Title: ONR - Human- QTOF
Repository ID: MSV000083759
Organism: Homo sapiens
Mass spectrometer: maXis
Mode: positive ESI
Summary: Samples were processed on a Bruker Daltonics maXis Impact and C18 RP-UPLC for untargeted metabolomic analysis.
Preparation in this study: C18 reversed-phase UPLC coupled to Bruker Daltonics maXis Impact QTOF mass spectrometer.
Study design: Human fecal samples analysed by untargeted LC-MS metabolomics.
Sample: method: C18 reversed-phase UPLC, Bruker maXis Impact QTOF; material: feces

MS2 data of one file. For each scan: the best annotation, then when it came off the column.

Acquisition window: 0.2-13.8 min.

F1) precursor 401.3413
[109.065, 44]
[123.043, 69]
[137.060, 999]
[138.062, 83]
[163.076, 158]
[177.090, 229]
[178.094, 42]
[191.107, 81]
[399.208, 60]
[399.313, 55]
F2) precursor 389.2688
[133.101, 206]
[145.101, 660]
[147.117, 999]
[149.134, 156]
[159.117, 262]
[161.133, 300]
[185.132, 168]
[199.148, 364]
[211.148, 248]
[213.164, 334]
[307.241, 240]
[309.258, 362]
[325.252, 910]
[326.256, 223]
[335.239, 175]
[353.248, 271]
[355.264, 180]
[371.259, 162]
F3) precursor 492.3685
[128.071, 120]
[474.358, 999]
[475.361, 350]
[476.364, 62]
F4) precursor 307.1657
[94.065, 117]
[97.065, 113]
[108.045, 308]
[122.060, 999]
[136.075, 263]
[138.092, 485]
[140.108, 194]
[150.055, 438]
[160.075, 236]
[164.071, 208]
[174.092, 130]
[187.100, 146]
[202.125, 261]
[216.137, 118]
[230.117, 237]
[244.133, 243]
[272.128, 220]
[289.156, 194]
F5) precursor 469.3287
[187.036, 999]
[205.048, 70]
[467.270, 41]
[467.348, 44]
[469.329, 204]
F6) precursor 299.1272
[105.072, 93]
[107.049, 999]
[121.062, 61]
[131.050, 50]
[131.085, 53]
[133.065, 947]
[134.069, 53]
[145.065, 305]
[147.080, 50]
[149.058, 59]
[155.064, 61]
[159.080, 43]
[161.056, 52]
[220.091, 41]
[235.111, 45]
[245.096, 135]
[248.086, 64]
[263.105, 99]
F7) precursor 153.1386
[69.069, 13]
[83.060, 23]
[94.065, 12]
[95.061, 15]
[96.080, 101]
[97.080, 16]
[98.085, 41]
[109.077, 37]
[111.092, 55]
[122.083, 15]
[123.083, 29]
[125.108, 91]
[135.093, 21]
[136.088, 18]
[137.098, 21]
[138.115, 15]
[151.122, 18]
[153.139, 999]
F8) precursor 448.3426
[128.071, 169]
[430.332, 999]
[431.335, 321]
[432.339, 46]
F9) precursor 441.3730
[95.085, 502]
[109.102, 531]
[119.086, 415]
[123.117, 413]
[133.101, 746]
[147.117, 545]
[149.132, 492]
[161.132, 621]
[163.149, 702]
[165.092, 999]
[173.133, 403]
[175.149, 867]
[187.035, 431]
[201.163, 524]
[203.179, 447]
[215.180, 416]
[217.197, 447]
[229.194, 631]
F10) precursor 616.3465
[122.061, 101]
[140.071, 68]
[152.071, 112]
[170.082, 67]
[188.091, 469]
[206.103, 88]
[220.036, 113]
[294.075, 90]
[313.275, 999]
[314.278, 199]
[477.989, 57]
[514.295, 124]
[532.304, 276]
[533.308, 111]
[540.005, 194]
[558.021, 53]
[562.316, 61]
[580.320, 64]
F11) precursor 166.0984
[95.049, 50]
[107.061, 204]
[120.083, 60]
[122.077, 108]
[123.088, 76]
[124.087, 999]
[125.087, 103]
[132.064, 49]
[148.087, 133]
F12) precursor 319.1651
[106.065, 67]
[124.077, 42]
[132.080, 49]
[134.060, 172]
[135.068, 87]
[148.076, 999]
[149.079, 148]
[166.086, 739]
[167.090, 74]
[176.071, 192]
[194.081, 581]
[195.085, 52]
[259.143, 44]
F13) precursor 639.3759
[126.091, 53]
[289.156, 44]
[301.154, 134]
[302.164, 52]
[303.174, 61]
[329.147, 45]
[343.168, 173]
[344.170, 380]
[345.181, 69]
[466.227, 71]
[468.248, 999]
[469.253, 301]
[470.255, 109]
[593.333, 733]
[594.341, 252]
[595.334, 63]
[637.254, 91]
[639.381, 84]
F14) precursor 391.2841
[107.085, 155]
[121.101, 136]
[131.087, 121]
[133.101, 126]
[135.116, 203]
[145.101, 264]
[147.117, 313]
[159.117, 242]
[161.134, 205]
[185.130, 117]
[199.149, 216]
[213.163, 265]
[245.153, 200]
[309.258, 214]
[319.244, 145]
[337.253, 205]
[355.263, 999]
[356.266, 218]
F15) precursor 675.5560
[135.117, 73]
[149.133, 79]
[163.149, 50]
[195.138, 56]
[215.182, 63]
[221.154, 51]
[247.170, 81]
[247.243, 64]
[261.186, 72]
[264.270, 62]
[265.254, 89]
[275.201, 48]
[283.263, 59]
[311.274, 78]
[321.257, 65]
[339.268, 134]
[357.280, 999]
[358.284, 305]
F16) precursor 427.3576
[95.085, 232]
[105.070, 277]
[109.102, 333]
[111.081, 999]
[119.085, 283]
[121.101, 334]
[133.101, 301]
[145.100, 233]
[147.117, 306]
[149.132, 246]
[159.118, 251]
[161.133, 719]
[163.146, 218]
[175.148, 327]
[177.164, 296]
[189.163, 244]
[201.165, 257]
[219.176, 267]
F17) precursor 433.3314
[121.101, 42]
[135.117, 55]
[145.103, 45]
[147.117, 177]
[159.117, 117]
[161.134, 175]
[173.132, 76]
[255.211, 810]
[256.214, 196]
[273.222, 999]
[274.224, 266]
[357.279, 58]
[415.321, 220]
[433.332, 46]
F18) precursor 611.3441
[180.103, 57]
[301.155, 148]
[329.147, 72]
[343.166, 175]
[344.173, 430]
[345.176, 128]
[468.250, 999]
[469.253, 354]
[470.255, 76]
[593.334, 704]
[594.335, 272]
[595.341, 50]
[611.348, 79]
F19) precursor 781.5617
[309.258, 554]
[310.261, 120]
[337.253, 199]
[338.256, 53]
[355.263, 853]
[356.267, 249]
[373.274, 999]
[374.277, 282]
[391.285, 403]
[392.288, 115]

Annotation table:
F1 (401.3413): The ion is C27H45O2+. Class: Prenol lipids. Eluted at 8.9 min.
Fragment ions: 109.065 = C7H9O+ | 137.060 = C8H9O2+ | 163.076 = C10H11O2+ | 177.090 = C11H13O2+ | 191.107 = C12H15O2+
Ranked candidates for C27H44O2 [M+H]+: CC(=CCCC1(C)CCc2cc(O)cc(C)c2O1)CCCC(C)CCCC(C)C 0.30 | something else 0.70
F2 (389.2688): The ion is C24H37O4+. Class: Steroids and steroid derivatives. Eluted at 6.3 min.
Fragment ions: 133.101 = C10H13+ | 145.101 = C11H13+ | 147.117 = C11H15+ | 159.117 = C12H15+ | 161.133 = C12H17+ | 185.132 = C14H17+ | 199.148 = C15H19+ | 211.148 = C16H19+ | 213.164 = C16H21+ | 309.258 = C23H33+ | 325.252 = C23H33O+ | 353.248 = C24H33O2+ | 371.259 = C24H35O3+
F3 (492.3685): Ion C29H50NO5+, likely [M+H]+ of C29H49NO5; structure open. Class: Steroids and steroid derivatives. Eluted at 4.5 min.
Fragment ions: 128.071 = C6H10NO2+ | 474.358 = C29H48NO4+
F4 (307.1657): The ion is C16H23N2O4+. Eluted at 4.4 min.
Fragment ions: 94.065 = C6H8N+ | 97.065 = C6H9O+ | 108.045 = C6H6NO+ | 122.060 = C7H8NO+ | 136.075 = C8H10NO+ | 138.092 = C8H12NO+ | 140.108 = C8H14NO+ | 150.055 = C8H8NO2+ | 160.075 = C10H10NO+ | 164.071 = C9H10NO2+ | 174.092 = C11H12NO+ | 187.100 = C12H13NO+• | 244.133 = C15H18NO2+ | 272.128 = C16H18NO3+ | 289.156 = C16H21N2O3+
F5 (469.3287): The ion is C28H46NaO4+. Eluted at 9.0 min.
Fragment ions: 187.036 = C9H8NaO3+ | 205.048 = C9H10NaO4+ | 469.329 = C28H46NaO4+ precursor
F6 (299.1272): Putatively Enterolactone (C18H18O4, [M+H]+): O=C1OCC(Cc2cccc(O)c2)C1Cc1cccc(O)c1. Eluted at 5.1 min.
Fragment ions: 107.049 = C7H7O+ (piece *Cc1cccc(O)c1) | 131.050 = C9H7O+ | 133.065 = C9H9O+ | 145.065 = C10H9O+ | 147.080 = C10H11O+ | 159.080 = C11H11O+ | 245.096 = C18H13O+
F7 (153.1386): The ion is C9H17N2+. Eluted at 13.2 min.
Fragment ions: 69.069 = C5H9+ | 83.060 = C4H7N2+ | 94.065 = C6H8N+ | 95.061 = C5H7N2+ | 96.080 = C6H10N+ | 109.077 = C6H9N2+ | 111.092 = C6H11N2+ | 125.108 = C7H13N2+ | 153.139 = C9H17N2+ precursor
F8 (448.3426): The ion is C27H46NO4+. Class: Steroids and steroid derivatives. Eluted at 4.8 min.
Fragment ions: 128.071 = C6H10NO2+ | 430.332 = C27H44NO3+
F9 (441.3730): The ion is C30H49O2+. Class: Prenol lipids. Eluted at 7.9 min.
Fragment ions: 95.085 = C7H11+ | 109.102 = C8H13+ | 119.086 = C9H11+ | 123.117 = C9H15+ | 133.101 = C10H13+ | 147.117 = C11H15+ | 149.132 = C11H17+ | 161.132 = C12H17+ | 163.149 = C12H19+ | 165.092 = C10H13O2+ | 173.133 = C13H17+ | 175.149 = C13H19+ | 201.163 = C15H21+ | 203.179 = C15H23+ | 215.180 = C16H23+
F10 (616.3465): Ion C27H55NO12P+, likely [M+H]+ of C27H54NO12P; structure open. Eluted at 6.8 min.
Fragment ions: 122.061 = C7H8NO+ | 140.071 = C7H10NO2+ | 152.071 = C8H10NO2+ | 170.082 = C8H12NO3+ | 188.091 = C8H14NO4+ | 206.103 = C8H16NO5+ | 313.275 = C19H37O3+ | 514.295 = C26H45NO7P+ | 532.304 = C26H47NO8P+ | 562.316 = C27H49NO9P+
Ranked candidates for C27H54NO12P [M+H]+: CCCCCCCCCCCCCCCC(=O)OCC(O)COP(=O)(O)OCCNCC1(O)OCC(O)C(O)C1O 0.41 | CCCCCCCCCCCCCCCC(=O)OC(CO)COP(=O)(O)OCCNCC1(O)OCC(O)C(O)C1O 0.13 | something else 0.46
F11 (166.0984): Ion C8H12N3O+, likely [M+H]+ of C8H11N3O; structure open. Class: Organonitrogen compounds. Eluted at 13.1 min.
Fragment ions: 95.049 = C6H7O+ | 107.061 = C6H7N2+ | 124.087 = C6H10N3+ | 148.087 = C8H10N3+
Ranked candidates for C8H11N3O [M+H]+: N-(4,6-dimethylpyrimidin-2-yl)acetamide, CC(=O)Nc1nc(C)cc(C)n1 0.05 | N-(2,5-dimethylpyrimidin-4-yl)acetamide, CC(=O)Nc1nc(C)ncc1C (in silico) 0.05 | something else 0.90
F12 (319.1651): Ion C17H23N2O4+, likely [M+H]+ of C17H22N2O4; structure open. Eluted at 4.4 min.
Fragment ions: 106.065 = C7H8N+ | 132.080 = C9H10N+ | 134.060 = C8H8NO+ | 148.076 = C9H10NO+ | 166.086 = C9H12NO2+ | 176.071 = C10H10NO2+ | 194.081 = C10H12NO3+ | 259.143 = C15H19N2O2+
F13 (639.3759): Ion C35H51N4O7+, likely [M+H]+ of C35H50N4O7; structure open. Eluted at 4.8 min.
Fragment ions: 126.091 = C7H12NO+ | 301.154 = C17H21N2O3+ | 303.174 = C22H23O+ | 343.168 = C22H21N3O+• | 344.170 = C16H26NO7+ | 345.181 = C19H25N2O4+ | 468.248 = C26H34N3O5+ | 593.333 = C33H45N4O6+ | 639.381 = C35H51N4O7+ precursor
F14 (391.2841): [M+H-H2O]+ of cholic acid (C24H40O5); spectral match. C12CC(O)CCC1(C)C1CC(O)C3(C)C(C(C)CCC(=O)O)CCC3C1C(O)C2 The spectrum does not separate it from 6a,12a-Dihydroxylithocholic acid (CC(CCC(=O)O)C1CCC2C3CC(O)C4CC(O)CCC4(C)C3CC(O)C12C). Eluted at 5.2 min.
Fragment ions: 107.085 = C8H11+ | 121.101 = C9H13+ | 133.101 = C10H13+ | 135.116 = C10H15+ | 145.101 = C11H13+ | 147.117 = C11H15+ | 159.117 = C12H15+ | 199.149 = C15H19+ | 213.163 = C16H21+ | 245.153 = C16H21O2+ | 309.258 = C23H33+ | 337.253 = C24H33O+ | 355.263 = C24H35O2+
F15 (675.5560): The ion is C42H75O6+. Class: Steroids and steroid derivatives. Eluted at 10.4 min.
Fragment ions: 135.117 = C10H15+ | 149.133 = C11H17+ | 163.149 = C12H19+ | 195.138 = C12H19O2+ | 221.154 = C14H21O2+ | 247.170 = C16H23O2+ | 265.254 = C18H33O+ | 275.201 = C18H27O2+ | 283.263 = C18H35O2+ | 311.274 = C23H35+ | 321.257 = C24H33+ | 339.268 = C24H35O+ | 357.280 = C24H37O2+
F16 (427.3576): The ion is C29H47O2+. Eluted at 7.2 min.
Fragment ions: 95.085 = C7H11+ | 105.070 = C8H9+ | 109.102 = C8H13+ | 111.081 = C7H11O+ | 119.085 = C9H11+ | 121.101 = C9H13+ | 133.101 = C10H13+ | 147.117 = C11H15+ | 149.132 = C11H17+ | 161.133 = C12H17+ | 175.148 = C13H19+ | 177.164 = C13H21+ | 201.165 = C15H21+
F17 (433.3314): The ion is C27H45O4+. Eluted at 7.6 min.
Fragment ions: 121.101 = C9H13+ | 135.117 = C10H15+ | 147.117 = C11H15+ | 159.117 = C12H15+ | 173.132 = C13H17+ | 255.211 = C19H27+ | 273.222 = C19H29O+ | 357.279 = C24H37O2+ | 415.321 = C27H43O3+ | 433.332 = C27H45O4+ precursor
F18 (611.3441): Ion C33H47N4O7+, likely [M+H]+ of C33H46N4O7; structure open. Class: Tetrapyrroles and derivatives. Eluted at 4.5 min.
Fragment ions: 301.155 = C17H21N2O3+ | 343.166 = C19H23N2O4+ | 344.173 = C19H24N2O4+• | 468.250 = C26H34N3O5+ | 593.334 = C33H45N4O6+ | 611.348 = C33H47N4O7+ precursor
Ranked candidates for C33H46N4O7 [M+H]+: CCC1C(C=C2NC(Cc3[nH]c(CC4NC(=O)C(C(C)O)=C4C)c(C)c3CCC(=O)O)=C(CCC(=O)O)C2C)NC(=O)C1C 0.06 | CC=C1C(O)NC(Cc2[nH]c(C=c3[nH]c(=C(O)C4NC(=O)C(C)C4CC)c(C)c3CCC(=O)O)c(CCC(=O)O)c2C)C1C 0.06 | something else 0.88
F19 (781.5617): The ion is C48H77O8+. Class: Steroids and steroid derivatives. Eluted at 6.2 min.
Fragment ions: 309.258 = C23H33+ | 337.253 = C24H33O+ | 355.263 = C24H35O2+ | 373.274 = C24H37O3+ | 391.285 = C24H39O4+
